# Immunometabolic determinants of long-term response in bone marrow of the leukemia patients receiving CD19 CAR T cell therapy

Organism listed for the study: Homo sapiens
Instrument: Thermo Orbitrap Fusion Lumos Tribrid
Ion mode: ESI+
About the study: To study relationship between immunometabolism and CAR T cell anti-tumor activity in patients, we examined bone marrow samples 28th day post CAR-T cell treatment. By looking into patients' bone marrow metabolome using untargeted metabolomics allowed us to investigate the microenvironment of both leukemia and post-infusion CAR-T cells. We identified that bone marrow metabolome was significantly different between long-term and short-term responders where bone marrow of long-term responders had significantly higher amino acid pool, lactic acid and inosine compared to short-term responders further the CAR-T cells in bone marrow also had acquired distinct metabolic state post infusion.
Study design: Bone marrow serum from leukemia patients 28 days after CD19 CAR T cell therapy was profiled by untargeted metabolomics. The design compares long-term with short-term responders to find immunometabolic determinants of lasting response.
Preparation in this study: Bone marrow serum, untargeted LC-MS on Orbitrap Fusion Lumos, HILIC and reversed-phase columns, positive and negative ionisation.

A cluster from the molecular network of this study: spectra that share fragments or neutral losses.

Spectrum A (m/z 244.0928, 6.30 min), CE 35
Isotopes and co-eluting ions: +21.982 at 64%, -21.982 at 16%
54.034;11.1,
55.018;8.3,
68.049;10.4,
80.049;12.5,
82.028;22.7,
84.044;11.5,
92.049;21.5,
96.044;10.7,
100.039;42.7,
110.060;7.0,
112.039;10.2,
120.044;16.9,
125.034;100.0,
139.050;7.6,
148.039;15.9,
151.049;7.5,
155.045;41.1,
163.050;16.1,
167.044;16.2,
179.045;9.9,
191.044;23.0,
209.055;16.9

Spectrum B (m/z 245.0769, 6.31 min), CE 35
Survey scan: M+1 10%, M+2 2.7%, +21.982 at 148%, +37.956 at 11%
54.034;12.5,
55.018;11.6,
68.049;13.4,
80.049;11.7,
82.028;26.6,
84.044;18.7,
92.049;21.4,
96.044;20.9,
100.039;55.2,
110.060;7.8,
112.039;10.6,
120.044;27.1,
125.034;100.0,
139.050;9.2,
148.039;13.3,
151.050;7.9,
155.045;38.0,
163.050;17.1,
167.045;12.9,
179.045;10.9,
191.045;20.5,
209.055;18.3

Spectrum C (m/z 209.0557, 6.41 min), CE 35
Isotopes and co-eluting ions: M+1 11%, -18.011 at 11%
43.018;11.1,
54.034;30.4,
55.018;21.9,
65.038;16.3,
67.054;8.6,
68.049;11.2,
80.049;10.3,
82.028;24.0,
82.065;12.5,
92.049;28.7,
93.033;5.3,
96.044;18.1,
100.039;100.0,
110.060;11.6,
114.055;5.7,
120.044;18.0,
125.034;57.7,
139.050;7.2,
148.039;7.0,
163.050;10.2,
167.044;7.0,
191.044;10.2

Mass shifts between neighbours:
B - A: 0.984 (+O -HN)
B - C: 36.021 (+H4O2)

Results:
B: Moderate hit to Pseudouridine, Oc1nc(O)ncc1C1OC(CO)C(O)C1O; C9H12N2O6 as [M+H]+. The formula is firmer than the structure.
A: Likely formula C9H13N3O5 ([M+H]+, ion C9H14N3O5+). Confidence 0.99.
C: Composition C9H9N2O4+; not identified further. Confidence 0.97.
